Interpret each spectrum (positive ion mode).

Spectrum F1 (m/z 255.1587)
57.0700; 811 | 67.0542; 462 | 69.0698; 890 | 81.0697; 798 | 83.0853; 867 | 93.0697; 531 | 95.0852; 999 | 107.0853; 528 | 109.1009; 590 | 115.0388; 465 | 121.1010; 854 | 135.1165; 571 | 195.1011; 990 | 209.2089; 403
Peaks explained: 195.1011 C11H15O3+, 121.1010 C9H13+, 95.0852 C7H11+, 83.0853 C6H11+, 69.0698 C5H9+, 57.0700 C4H9+. Tentative composition C14H23O4+. Confidence 0.86. tR 10.3 min.

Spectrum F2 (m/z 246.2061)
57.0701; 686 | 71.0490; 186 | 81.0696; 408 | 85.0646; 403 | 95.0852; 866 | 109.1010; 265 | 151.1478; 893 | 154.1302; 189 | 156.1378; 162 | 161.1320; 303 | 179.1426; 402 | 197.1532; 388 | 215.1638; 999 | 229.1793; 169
Main product ions: 215.1638 C12H23O3+, 151.1478 C11H19+. Ion formula C13H28NO3+; adduct and structure open. Confidence 1.00. tR 10.3 min.

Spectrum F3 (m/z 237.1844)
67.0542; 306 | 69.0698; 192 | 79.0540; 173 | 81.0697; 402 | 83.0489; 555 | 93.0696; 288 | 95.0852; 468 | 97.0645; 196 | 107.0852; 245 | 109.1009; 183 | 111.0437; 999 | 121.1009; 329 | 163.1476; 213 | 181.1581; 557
Fragments: 181.1581 C12H21O+, 111.0437 C6H7O2+, 83.0489 C5H7O+. Ion formula C15H25O2+; adduct and structure open. Confidence 1.00. tR 10.3 min.

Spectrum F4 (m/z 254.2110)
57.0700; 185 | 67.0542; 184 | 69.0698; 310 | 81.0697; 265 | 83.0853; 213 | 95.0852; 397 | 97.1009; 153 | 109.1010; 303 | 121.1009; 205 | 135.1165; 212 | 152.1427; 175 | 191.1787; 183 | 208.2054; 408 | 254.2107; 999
Peaks explained: 208.2054 C14H26N+, 109.1010 C8H13+, 95.0852 C7H11+, 69.0698 C5H9+. Ion formula C15H28NO2+; adduct and structure open. Confidence 0.99. tR 10.3 min.

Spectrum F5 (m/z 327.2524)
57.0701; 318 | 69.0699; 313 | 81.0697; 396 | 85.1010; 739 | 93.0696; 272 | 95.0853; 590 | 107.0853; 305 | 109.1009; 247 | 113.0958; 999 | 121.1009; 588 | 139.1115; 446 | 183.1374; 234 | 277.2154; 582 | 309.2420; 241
Main product ions: 121.1009 C9H13+, 113.0958 C7H13O+, 95.0853 C7H11+, 85.1010 C6H13+. Ion C19H35O4+, likely [M+H]+ of C19H34O4; structure open. Class: Fatty Acyls. Confidence 0.93. tR 10.3 min.

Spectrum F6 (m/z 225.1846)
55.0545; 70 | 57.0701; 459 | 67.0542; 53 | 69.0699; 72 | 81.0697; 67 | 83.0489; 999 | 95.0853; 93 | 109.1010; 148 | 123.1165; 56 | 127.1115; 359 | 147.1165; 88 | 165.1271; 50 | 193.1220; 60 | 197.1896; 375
Assigned ions: 83.0489 C5H7O+, 57.0701 C4H9+. Ion formula C14H25O2+; adduct and structure open. Confidence 1.00. tR 10.4 min.

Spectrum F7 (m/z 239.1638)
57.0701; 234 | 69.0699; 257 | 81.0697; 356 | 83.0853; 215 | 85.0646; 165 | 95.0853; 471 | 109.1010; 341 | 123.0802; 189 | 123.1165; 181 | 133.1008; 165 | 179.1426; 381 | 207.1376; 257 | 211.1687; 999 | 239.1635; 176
Fragment formulas: 211.1687 C13H23O2+, 179.1426 C12H19O+, 109.1010 C8H13+, 95.0853 C7H11+, 81.0697 C6H9+, 69.0699 C5H9+. Ion formula C14H23O3+; adduct and structure open. Confidence 0.99. tR 10.4 min.

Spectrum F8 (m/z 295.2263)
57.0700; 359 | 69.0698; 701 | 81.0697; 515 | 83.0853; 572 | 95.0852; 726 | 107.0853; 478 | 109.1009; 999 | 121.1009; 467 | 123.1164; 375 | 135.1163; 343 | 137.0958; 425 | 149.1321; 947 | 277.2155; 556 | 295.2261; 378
Assigned ions: 149.1321 C11H17+, 109.1009 C8H13+. Ion formula C18H31O3+; adduct and structure open. Confidence 1.00. tR 10.4 min.

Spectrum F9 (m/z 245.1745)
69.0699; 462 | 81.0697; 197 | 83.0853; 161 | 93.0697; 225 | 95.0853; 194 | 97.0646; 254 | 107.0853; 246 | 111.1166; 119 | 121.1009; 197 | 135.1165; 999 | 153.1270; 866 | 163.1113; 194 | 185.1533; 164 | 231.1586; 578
Main product ions: 153.1270 C10H17O+, 135.1165 C10H15+. Ion C13H25O4+, likely [M+H]+ of C13H24O4; structure open. Class: Fatty Acyls. Confidence 0.97. tR 10.4 min.
Chance of each structure for C13H24O4 [M+H]+: Dimethyl undecanedioate, COC(=O)CCCCCCCCCC(=O)OC: 14%; 12-methoxy-12-oxododecanoic acid, COC(=O)CCCCCCCCCCC(=O)O: 4%; none of these: 82%

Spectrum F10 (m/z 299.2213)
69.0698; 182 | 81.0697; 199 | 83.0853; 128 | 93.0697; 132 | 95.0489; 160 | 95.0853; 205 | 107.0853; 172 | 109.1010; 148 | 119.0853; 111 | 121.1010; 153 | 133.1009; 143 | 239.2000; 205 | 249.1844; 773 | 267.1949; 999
Assigned ions: 267.1949 C16H27O3+, 249.1844 C16H25O2+, 95.0853 C7H11+. Ion C17H31O4+, likely [M+H]+ of C17H30O4; structure open. Confidence 0.95. tR 10.4 min.

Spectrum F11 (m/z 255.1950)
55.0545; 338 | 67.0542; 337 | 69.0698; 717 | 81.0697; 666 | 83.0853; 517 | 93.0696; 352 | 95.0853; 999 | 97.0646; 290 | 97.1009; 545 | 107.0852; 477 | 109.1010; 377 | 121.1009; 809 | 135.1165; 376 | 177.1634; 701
Fragment formulas: 177.1634 C13H21+, 121.1009 C9H13+, 95.0853 C7H11+, 69.0698 C5H9+. Ion formula C15H27O3+; adduct and structure open. Confidence 1.00. tR 10.4 min.

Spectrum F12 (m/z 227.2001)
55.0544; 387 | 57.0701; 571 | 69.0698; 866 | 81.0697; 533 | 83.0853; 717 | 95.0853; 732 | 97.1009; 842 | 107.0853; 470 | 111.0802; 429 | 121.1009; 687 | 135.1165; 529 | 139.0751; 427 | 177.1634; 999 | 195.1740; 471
Peaks explained: 177.1634 C13H21+, 121.1009 C9H13+, 97.1009 C7H13+, 95.0853 C7H11+, 83.0853 C6H11+, 69.0698 C5H9+. Ion formula C14H27O2+; adduct and structure open. Class: Fatty Acyls. Confidence 1.00. tR 10.5 min.

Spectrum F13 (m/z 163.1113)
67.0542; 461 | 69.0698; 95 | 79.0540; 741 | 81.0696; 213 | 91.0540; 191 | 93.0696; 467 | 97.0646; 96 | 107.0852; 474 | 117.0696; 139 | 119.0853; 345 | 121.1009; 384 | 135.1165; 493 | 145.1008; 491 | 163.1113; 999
Main product ions: 135.1165 C10H15+, 79.0540 C6H7+. Ion formula C11H15O+; adduct and structure open. Confidence 1.00. tR 10.5 min.

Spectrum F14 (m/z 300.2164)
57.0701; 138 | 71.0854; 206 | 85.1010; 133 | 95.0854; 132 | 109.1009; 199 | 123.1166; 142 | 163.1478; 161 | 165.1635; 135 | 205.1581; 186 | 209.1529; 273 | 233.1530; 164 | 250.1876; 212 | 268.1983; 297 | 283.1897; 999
Fragment formulas: 283.1897 C16H27O4+, 209.1529 C13H21O2+, 71.0854 C5H11+. Ion formula C16H30NO4+; adduct and structure open. Confidence 1.00. tR 10.5 min.

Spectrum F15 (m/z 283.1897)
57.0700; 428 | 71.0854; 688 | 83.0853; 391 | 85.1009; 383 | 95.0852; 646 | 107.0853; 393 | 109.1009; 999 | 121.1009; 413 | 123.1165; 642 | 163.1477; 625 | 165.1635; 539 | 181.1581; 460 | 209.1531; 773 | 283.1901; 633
Main product ions: 209.1531 C13H21O2+, 109.1009 C8H13+. Ion formula C16H27O4+; adduct and structure open. Confidence 1.00. Possibly an in-source product of F14. tR 10.5 min.

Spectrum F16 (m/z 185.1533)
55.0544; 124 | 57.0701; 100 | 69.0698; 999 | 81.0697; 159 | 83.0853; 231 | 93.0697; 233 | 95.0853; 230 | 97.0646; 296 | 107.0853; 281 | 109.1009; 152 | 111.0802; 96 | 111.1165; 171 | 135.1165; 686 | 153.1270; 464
Ion formula C11H21O2+; adduct and structure open. Confidence 1.00. tR 10.5 min.

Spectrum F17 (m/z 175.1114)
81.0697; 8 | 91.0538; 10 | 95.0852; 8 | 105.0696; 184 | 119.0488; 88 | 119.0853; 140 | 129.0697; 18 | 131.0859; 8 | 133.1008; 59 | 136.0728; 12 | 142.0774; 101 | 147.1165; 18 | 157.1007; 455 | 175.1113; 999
Ion formula C12H15O+; adduct and structure open. Confidence 1.00. tR 10.5 min.

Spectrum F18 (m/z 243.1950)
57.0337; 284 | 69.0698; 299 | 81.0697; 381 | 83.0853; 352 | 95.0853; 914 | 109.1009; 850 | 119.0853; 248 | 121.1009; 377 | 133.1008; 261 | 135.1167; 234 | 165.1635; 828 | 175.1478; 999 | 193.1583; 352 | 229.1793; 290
Ion C14H27O3+, likely [M+H]+ of C14H26O3; structure open. Confidence 0.98. tR 10.5 min.
Chance of each structure for C14H26O3 [M+H]+: methyl 11-oxotridecanoate, CCC(=O)CCCCCCCCCC(=O)OC: 14%; none of these: 86%

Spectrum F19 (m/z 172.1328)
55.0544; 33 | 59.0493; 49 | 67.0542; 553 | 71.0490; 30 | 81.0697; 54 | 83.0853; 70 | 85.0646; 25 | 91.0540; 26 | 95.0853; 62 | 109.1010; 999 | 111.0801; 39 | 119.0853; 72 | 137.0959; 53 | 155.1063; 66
Peaks explained: 119.0853 C9H11+, 109.1010 C8H13+, 67.0542 C5H7+. Ion formula C9H18NO2+; adduct and structure open. Confidence 1.00. tR 10.5 min.

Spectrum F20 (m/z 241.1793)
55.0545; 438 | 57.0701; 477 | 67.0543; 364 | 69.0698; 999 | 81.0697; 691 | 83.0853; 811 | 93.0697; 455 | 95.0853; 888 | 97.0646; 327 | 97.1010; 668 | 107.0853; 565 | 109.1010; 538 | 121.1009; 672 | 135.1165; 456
Fragment formulas: 95.0853 C7H11+, 83.0853 C6H11+, 69.0698 C5H9+. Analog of FA 14:1; mass difference +13.9793, +O -H2. Formula C14H24O3, [M+H]+. Suggests CH2 oxidized to a carbonyl. The link is tentative. tR 10.5 min.

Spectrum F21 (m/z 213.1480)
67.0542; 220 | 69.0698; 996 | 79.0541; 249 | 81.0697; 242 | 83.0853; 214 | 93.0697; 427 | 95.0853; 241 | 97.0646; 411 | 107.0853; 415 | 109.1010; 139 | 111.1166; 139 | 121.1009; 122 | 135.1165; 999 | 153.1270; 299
Fragment formulas: 153.1270 C10H17O+, 135.1165 C10H15+, 107.0853 C8H11+, 97.0646 C6H9O+, 93.0697 C7H9+, 69.0698 C5H9+. Ion formula C12H21O3+; adduct and structure open. Confidence 1.00. tR 10.5 min.

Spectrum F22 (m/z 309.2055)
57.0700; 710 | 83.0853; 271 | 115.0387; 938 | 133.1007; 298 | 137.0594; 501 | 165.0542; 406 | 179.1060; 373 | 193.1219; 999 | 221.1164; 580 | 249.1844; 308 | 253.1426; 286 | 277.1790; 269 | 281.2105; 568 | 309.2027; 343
Main product ions: 281.2105 C17H29O3+, 221.1164 C13H17O3+, 193.1219 C12H17O2+, 137.0594 C8H9O2+, 115.0387 C5H7O3+, 57.0700 C4H9+. Ion formula C18H29O4+; adduct and structure open. Confidence 1.00. tR 10.5 min.

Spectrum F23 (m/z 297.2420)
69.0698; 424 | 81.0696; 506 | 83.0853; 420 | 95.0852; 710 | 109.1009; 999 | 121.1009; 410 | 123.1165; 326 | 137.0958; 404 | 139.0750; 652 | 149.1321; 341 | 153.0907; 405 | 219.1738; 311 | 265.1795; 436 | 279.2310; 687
Assigned ions: 279.2310 C18H31O2+, 109.1009 C8H13+, 95.0852 C7H11+. Ion formula C18H33O3+; adduct and structure open. Confidence 0.99. tR 10.5 min.

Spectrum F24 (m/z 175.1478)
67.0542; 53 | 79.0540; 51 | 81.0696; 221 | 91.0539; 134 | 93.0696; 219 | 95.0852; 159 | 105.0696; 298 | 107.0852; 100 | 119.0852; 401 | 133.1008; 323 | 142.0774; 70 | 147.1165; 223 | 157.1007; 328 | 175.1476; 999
Peaks explained: 147.1165 C11H15+, 133.1008 C10H13+, 119.0852 C9H11+, 105.0696 C8H9+, 93.0696 C7H9+, 81.0696 C6H9+. Ion formula C13H19+; adduct and structure open. Confidence 0.99. tR 10.5 min.

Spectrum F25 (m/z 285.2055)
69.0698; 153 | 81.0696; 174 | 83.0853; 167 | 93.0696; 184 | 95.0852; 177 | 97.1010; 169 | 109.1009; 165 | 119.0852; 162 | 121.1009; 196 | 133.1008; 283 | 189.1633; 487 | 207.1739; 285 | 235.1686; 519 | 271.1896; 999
Fragments: 271.1896 C15H27O4+, 235.1686 C15H23O2+, 207.1739 C14H23O+, 189.1633 C14H21+, 133.1008 C10H13+, 121.1009 C9H13+. Ion formula C16H29O4+; adduct and structure open. Confidence 1.00. tR 10.6 min.

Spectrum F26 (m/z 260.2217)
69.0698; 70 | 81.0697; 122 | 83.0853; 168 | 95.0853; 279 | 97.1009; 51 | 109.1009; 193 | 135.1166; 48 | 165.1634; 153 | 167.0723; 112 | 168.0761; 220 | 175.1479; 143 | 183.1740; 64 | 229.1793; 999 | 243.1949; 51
Fragment formulas: 229.1793 C13H25O3+, 175.1479 C13H19+, 165.1634 C12H21+, 109.1009 C8H13+, 95.0853 C7H11+, 83.0853 C6H11+. Ion formula C14H30NO3+; adduct and structure open. Class: Fatty Acyls. Confidence 1.00. tR 10.6 min.

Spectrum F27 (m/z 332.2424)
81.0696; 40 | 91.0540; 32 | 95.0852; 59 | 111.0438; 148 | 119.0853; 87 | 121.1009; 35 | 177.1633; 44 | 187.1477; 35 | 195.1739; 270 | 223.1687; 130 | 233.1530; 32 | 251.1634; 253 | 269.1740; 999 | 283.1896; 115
Main product ions: 283.1896 C16H27O4+, 269.1740 C15H25O4+, 251.1634 C15H23O3+, 223.1687 C14H23O2+, 195.1739 C13H23O+, 111.0438 C6H7O2+. Ion C17H34NO5+, likely [M+NH4]+ of C17H30O5; structure open. Confidence 0.98. tR 10.6 min.

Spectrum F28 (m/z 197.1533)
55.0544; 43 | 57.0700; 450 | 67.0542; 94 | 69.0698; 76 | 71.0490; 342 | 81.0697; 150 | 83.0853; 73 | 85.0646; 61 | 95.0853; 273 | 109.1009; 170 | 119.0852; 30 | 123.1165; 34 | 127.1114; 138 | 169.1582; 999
Fragment formulas: 169.1582 C11H21O+, 109.1009 C8H13+, 95.0853 C7H11+, 81.0697 C6H9+, 71.0490 C4H7O+, 57.0700 C4H9+. Ion formula C12H21O2+; adduct and structure open. Confidence 1.00. tR 10.6 min.

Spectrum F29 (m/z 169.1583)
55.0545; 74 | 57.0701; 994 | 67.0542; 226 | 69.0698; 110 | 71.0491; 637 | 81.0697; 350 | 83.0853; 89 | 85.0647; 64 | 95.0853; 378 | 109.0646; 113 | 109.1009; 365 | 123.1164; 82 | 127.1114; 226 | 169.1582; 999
Peaks explained: 109.1009 C8H13+, 95.0853 C7H11+, 71.0491 C4H7O+, 57.0701 C4H9+. Ion formula C11H21O+; adduct and structure open. May be an in-source fragment. Confidence 1.00. Co-elutes with F28, which gives this ion as a fragment: possibly formed in the source. tR 10.6 min.

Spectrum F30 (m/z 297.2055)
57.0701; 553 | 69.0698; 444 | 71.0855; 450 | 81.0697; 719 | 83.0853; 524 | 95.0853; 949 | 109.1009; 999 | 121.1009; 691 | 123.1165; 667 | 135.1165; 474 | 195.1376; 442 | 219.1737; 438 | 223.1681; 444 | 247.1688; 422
Peaks explained: 121.1009 C9H13+, 109.1009 C8H13+, 95.0853 C7H11+, 81.0697 C6H9+. Ion formula C17H29O4+; adduct and structure open. Confidence 0.94. tR 10.6 min.

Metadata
Source given for the study: environmental samples
Preparation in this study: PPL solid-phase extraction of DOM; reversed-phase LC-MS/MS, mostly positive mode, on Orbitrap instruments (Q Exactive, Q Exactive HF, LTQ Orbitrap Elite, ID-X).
Extract: PPL solid-phase extraction
Method: laboratory 16
Material: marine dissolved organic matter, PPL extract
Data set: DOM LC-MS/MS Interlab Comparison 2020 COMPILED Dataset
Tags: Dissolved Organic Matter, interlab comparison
